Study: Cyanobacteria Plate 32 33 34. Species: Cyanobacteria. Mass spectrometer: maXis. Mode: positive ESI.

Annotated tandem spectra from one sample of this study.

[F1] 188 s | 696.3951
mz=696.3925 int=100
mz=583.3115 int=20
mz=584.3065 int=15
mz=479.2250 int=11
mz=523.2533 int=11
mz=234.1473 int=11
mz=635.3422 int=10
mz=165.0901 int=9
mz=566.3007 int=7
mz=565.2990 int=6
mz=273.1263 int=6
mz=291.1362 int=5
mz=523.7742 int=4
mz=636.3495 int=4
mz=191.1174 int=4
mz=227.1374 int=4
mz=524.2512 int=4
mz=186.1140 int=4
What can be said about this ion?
Likely formula C35H55N5O8 ([M+Na]+, ion C35H55N5NaO8+). This ion alone may not settle the call. Confidence 0.91.
Annotated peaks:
- 165.0901 C10H13O2+
- 186.1140 C12H14N2+•
- 191.1174 C11H15N2O+
- 479.2250 C24H32N4NaO5+
- 523.2533 C26H36N4NaO6+
- 524.2512 C25H35N5NaO6+
- 565.2990 C29H42N4NaO6+
- 635.3422 C33H48N4NaO7+
- 696.3925 precursor

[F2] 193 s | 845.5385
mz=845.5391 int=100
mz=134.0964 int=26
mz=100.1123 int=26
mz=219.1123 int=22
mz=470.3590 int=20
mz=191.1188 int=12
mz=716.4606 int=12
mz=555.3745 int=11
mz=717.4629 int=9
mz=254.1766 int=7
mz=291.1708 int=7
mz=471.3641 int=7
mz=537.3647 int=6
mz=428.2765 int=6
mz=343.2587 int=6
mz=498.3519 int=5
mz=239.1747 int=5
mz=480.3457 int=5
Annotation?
Likely formula C44H72N6O10 ([M+H]+, ion C44H73N6O10+). Confidence 0.99.
Annotated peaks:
- 100.1123 C6H14N+
- 134.0964 C9H12N+
- 191.1188 C11H15N2O+
- 219.1123 C12H15N2O2+
- 239.1747 C13H23N2O2+
- 254.1766 C14H24NO3+
- 291.1708 C16H23N2O3+
- 470.3590 C25H48N3O5+
- 717.4629 C42H61N4O6+
- 845.5391 precursor

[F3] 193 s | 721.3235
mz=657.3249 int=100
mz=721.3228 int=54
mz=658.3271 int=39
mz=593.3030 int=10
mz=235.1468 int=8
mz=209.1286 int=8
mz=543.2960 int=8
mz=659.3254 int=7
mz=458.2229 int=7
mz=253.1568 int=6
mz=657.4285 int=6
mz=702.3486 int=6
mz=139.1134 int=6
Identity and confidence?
No annotation.

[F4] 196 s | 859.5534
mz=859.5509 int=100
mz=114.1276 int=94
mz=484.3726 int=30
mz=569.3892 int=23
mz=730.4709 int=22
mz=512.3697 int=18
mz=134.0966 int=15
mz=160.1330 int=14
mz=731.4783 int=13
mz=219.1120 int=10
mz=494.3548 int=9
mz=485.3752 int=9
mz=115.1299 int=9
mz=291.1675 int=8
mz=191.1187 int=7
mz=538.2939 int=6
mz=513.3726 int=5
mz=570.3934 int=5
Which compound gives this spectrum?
Likely formula C45H74N6O10 ([M+H]+, ion C45H75N6O10+). Class: Peptidomimetics. Confidence 0.93.
Annotated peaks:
- 114.1276 C7H16N+
- 134.0966 C9H12N+
- 160.1330 C8H18NO2+
- 191.1187 C11H15N2O+
- 219.1120 C12H15N2O2+
- 494.3548 C22H48N5O7+
- 538.2939 C30H40N3O6+
- 730.4709 C39H64N5O8+
- 731.4783 C43H63N4O6+
- 859.5509 precursor

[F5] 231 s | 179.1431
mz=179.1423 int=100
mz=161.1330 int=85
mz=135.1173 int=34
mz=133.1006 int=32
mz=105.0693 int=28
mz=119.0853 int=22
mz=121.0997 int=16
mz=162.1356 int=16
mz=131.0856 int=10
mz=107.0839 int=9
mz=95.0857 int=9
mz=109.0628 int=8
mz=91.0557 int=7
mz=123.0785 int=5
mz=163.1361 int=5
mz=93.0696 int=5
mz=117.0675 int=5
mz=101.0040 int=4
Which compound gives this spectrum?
Ion formula C12H19O+; adduct and structure open. Confidence 1.00.
Annotated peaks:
- 93.0696 C7H9+
- 95.0857 C7H11+
- 105.0693 C8H9+
- 119.0853 C9H11+
- 131.0856 C10H11+
- 133.1006 C10H13+
- 135.1173 C10H15+
- 161.1330 C12H17+
- 179.1423 precursor

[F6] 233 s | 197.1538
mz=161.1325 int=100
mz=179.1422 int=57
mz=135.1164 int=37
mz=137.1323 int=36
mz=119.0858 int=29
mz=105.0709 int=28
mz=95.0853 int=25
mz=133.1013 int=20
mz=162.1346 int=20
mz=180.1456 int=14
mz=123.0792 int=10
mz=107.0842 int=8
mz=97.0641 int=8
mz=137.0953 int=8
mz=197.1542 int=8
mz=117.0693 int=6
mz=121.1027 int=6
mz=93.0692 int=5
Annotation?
Ion formula C12H21O2+; adduct and structure open. Confidence 1.00.
Annotated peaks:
- 93.0692 C7H9+
- 95.0853 C7H11+
- 97.0641 C6H9O+
- 105.0709 C8H9+
- 117.0693 C9H9+
- 119.0858 C9H11+
- 133.1013 C10H13+
- 135.1164 C10H15+
- 137.0953 C9H13O+
- 137.1323 C10H17+
- 161.1325 C12H17+
- 179.1422 C12H19O+
- 197.1542 precursor

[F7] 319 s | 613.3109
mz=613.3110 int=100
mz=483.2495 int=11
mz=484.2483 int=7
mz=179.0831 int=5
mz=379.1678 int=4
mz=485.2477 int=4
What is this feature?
Ion formula C32H42N6NaO5+; adduct and structure open. Class: Carboxylic acids and derivatives. Confidence 0.91.

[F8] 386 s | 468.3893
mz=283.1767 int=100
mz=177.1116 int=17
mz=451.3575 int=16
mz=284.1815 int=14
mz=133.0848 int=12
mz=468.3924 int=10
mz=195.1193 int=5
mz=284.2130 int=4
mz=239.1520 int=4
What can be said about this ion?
Likely formula C24H50O7 ([M+NH4]+, ion C24H54NO7+). Confidence 0.97.
Ranked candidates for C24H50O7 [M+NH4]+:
- Hexaethylene glycol monododecyl ether, CCCCCCCCCCCCOCCOCCOCCOCCOCCOCCO 45%
- CCCCCCCCCCC(C)OCCOCCOCCOCCOCCOCCO (in silico) 4%
- CCCCCCCC(CCCC)OCCOCCOCCOCCOCCOCCO 3%
- something else 48%
Annotated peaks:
- 283.1767 C12H27O7+
- 468.3924 precursor

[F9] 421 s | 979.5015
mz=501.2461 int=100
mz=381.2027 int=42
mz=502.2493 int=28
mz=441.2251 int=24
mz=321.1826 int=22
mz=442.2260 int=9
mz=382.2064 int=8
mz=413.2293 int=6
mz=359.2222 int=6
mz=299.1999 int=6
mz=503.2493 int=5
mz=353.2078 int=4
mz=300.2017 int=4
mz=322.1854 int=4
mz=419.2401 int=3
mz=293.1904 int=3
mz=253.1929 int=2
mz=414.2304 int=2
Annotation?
Ion formula C52H76NaO16+; adduct and structure open. Class: Prenol lipids. Confidence 0.96.
Annotated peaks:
- 353.2078 C21H30NaO3+
- 359.2222 C22H31O4+
- 381.2027 C22H30NaO4+

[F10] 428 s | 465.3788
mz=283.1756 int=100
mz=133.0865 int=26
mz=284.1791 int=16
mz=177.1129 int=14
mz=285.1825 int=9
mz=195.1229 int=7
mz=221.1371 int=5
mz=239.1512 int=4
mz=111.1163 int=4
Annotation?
Likely formula C25H52O7 ([M+H]+, ion C25H53O7+). Class: Organooxygen compounds. Confidence 0.98.
Ranked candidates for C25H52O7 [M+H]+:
- CCCCCCCCCCCCCOCCOCCOCCOCCOCCOCCO 8%
- CCCCCCCCC(CCCC)OCCOCCOCCOCCOCCOCCO 4%
- CCCCCCCC(CCCCC)OCCOCCOCCOCCOCCOCCO 4%
- CCCCCCCCCCCC(C)OCCOCCOCCOCCOCCOCCO (in silico) 3%
- something else 81%
Annotated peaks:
- 111.1163 C8H15+
- 195.1229 C8H19O5+
- 283.1756 C12H27O7+

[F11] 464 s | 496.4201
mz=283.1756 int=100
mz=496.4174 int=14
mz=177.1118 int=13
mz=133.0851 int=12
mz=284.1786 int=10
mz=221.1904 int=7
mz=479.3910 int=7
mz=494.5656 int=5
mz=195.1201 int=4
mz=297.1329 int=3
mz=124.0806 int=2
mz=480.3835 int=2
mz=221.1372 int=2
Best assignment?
Likely formula C26H54O7 ([M+NH4]+, ion C26H58NO7+). Confidence 0.96.
Ranked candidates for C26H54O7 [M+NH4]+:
- 3,6,9,12,15,18-Hexaoxadotriacontan-1-ol, CCCCCCCCCCCCCCOCCOCCOCCOCCOCCOCCO 28%
- CCCCCCCCCCCCC(C)OCCOCCOCCOCCOCCOCCO (in silico) 5%
- something else 67%
Annotated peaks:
- 221.1904 C15H25O+
- 283.1756 C12H27O7+
- 479.3910 C26H55O7+
- 496.4174 precursor

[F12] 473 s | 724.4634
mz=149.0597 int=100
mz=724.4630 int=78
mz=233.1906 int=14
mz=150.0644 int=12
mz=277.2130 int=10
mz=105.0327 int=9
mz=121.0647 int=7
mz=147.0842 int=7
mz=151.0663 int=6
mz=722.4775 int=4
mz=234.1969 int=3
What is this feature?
Likely formula C39H62O11 ([M+NH4]+, ion C39H66NO11+). Class: Benzene and substituted derivatives. Confidence 0.98.
Ranked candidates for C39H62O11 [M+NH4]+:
- CCCCCCCCc1ccc(OCCOCCOCCOCCOCCOCCOCCOCCOCCOC(=O)c2ccccc2)cc1 43%
- CC(C)(C)CC(C)(C)c1ccc(OCCOCCOCCOCCOCCOCCOCCOCCOCCOC(=O)c2ccccc2)cc1 (in silico) 8%
- something else 49%
Annotated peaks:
- 105.0327 C7H5O+
- 121.0647 C8H9O+
- 149.0597 C9H9O2+
- 233.1906 C16H25O+
- 724.4630 precursor

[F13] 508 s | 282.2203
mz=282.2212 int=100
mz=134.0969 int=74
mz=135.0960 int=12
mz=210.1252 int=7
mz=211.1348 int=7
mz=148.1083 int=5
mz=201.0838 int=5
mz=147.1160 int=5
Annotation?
Ion formula C20H28N+; adduct and structure open. Confidence 1.00.
Ranked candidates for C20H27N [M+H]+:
- N-phenyl-4-(2,4,4-trimethylpentan-2-yl)aniline, CC(C)(C)CC(C)(C)c1ccc(Nc2ccccc2)cc1 26%
- something else 74%
Annotated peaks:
- 134.0969 C9H12N+
- 147.1160 C11H15+
- 282.2212 precursor

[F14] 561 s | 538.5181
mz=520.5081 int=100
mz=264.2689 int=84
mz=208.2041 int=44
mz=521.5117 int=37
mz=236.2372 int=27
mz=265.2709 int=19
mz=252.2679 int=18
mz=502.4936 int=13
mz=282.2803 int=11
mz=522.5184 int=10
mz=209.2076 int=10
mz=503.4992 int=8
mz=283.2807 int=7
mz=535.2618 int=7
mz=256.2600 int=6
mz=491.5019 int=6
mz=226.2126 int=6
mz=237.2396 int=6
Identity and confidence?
ceramide; Cer 34:1;O2; C34H67NO3; [M+H]+. Sum composition; the individual chains are not resolved.
Annotated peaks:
- 236.2372 C16H30N+
- 252.2679 C17H34N+
- 264.2689 C18H34N+
- 282.2803 C18H36NO+
- 520.5081 C34H66NO2+

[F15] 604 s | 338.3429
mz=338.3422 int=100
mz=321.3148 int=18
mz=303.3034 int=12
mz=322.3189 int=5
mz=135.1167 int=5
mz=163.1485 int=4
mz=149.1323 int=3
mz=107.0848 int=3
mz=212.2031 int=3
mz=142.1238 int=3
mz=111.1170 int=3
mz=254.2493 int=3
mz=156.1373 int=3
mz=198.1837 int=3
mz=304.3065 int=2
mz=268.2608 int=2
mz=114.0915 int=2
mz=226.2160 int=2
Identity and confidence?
Likely formula C22H43NO ([M+H]+, ion C22H44NO+). Class: Fatty Acyls. Confidence 0.96.
Annotated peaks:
- 107.0848 C8H11+
- 111.1170 C8H15+
- 114.0915 C6H12NO+
- 135.1167 C10H15+
- 149.1323 C11H17+
- 156.1373 C9H18NO+
- 163.1485 C12H19+
- 226.2160 C14H28NO+
- 254.2493 C16H32NO+
- 303.3034 C22H39+
- 321.3148 C22H41O+
- 338.3422 precursor

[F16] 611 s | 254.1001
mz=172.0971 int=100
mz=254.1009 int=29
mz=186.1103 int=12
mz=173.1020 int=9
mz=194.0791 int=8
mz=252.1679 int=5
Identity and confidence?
Likely formula C10H17NO5 ([M+Na]+, ion C10H17NNaO5+). Class: Carboxylic acids and derivatives. Confidence 0.91.
Ranked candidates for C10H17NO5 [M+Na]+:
- 2-[acetyl(2-acetyloxyethyl)amino]ethyl acetate, CC(=O)OCCN(CCOC(C)=O)C(C)=O 42%
- (2-acetamido-3-acetyloxybutyl) acetate, CC(=O)NC(COC(C)=O)C(C)OC(C)=O 4%
- CC(=O)OCC(COC(C)=O)N(C)C(C)=O (in silico) 3%
- something else 51%
Annotated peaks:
- 172.0971 C8H14NO3+
- 194.0791 C8H13NNaO3+
- 254.1009 precursor

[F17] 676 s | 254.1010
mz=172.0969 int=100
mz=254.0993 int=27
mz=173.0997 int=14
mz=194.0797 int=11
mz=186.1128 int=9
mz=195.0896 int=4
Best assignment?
Likely formula C10H17NO5 ([M+Na]+, ion C10H17NNaO5+). Class: Carboxylic acids and derivatives. Confidence 0.91.
Ranked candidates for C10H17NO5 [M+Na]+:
- 2-[acetyl(2-acetyloxyethyl)amino]ethyl acetate, CC(=O)OCCN(CCOC(C)=O)C(C)=O 42%
- (2-acetamido-3-acetyloxybutyl) acetate, CC(=O)NC(COC(C)=O)C(C)OC(C)=O 4%
- CC(=O)OCC(COC(C)=O)N(C)C(C)=O (in silico) 3%
- something else 51%
Annotated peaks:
- 172.0969 C8H14NO3+
- 186.1128 C9H16NO3+
- 194.0797 C8H13NNaO3+
- 254.0993 precursor

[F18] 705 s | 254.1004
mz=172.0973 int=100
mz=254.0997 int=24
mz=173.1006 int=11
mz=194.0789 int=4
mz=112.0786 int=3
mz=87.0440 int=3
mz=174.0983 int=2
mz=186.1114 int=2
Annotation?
Likely formula C10H17NO5 ([M+Na]+, ion C10H17NNaO5+). Class: Carboxylic acids and derivatives. Confidence 0.91.
Ranked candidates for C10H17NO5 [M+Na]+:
- 2-[acetyl(2-acetyloxyethyl)amino]ethyl acetate, CC(=O)OCCN(CCOC(C)=O)C(C)=O 42%
- (2-acetamido-3-acetyloxybutyl) acetate, CC(=O)NC(COC(C)=O)C(C)OC(C)=O 4%
- CC(=O)OCC(COC(C)=O)N(C)C(C)=O (in silico) 3%
- something else 51%
Annotated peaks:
- 172.0973 C8H14NO3+
- 254.0997 precursor

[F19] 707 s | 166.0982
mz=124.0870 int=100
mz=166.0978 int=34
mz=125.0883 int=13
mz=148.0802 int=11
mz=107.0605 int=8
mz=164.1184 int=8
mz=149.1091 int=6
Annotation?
Likely formula C8H11N3O ([M+H]+, ion C8H12N3O+). Confidence 0.97.
Annotated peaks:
- 107.0605 C6H7N2+
- 124.0870 C6H10N3+
- 166.0978 precursor

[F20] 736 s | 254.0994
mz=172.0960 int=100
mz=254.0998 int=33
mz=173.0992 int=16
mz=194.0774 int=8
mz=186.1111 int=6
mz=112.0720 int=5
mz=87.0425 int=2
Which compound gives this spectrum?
Likely formula C10H17NO5 ([M+Na]+, ion C10H17NNaO5+). Class: Carboxylic acids and derivatives. Confidence 0.91.
Ranked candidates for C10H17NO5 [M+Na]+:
- 2-[acetyl(2-acetyloxyethyl)amino]ethyl acetate, CC(=O)OCCN(CCOC(C)=O)C(C)=O 42%
- (2-acetamido-3-acetyloxybutyl) acetate, CC(=O)NC(COC(C)=O)C(C)OC(C)=O 4%
- CC(=O)OCC(COC(C)=O)N(C)C(C)=O (in silico) 3%
- something else 51%
Annotated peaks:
- 172.0960 C8H14NO3+
- 194.0774 C8H13NNaO3+
- 254.0998 precursor

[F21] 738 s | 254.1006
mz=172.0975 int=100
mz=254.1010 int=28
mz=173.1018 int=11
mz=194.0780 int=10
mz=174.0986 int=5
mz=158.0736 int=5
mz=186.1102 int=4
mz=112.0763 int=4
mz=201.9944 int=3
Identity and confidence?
Likely formula C10H17NO5 ([M+Na]+, ion C10H17NNaO5+). Class: Carboxylic acids and derivatives. Confidence 0.91.
Ranked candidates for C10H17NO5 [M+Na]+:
- 2-[acetyl(2-acetyloxyethyl)amino]ethyl acetate, CC(=O)OCCN(CCOC(C)=O)C(C)=O 42%
- (2-acetamido-3-acetyloxybutyl) acetate, CC(=O)NC(COC(C)=O)C(C)OC(C)=O 4%
- CC(=O)OCC(COC(C)=O)N(C)C(C)=O (in silico) 3%
- something else 51%
Annotated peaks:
- 172.0975 C8H14NO3+
- 194.0780 C8H13NNaO3+
- 254.1010 precursor

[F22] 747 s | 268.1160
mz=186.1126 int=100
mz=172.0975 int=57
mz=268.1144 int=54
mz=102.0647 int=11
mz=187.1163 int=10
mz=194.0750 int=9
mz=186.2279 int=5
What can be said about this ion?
Likely formula C11H19NO5 ([M+Na]+, ion C11H19NNaO5+). Class: Carboxylic acids and derivatives. Confidence 0.95.
Ranked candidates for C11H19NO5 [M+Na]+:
- CCC(=O)OCCN(CCOC(C)=O)C(C)=O (in silico) 11%
- 2-[formyl(2-propanoyloxyethyl)amino]ethyl propanoate, CCC(=O)OCCN(C=O)CCOC(=O)CC 9%
- something else 80%
Annotated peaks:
- 172.0975 C8H14NO3+
- 186.1126 C9H16NO3+
- 268.1144 precursor
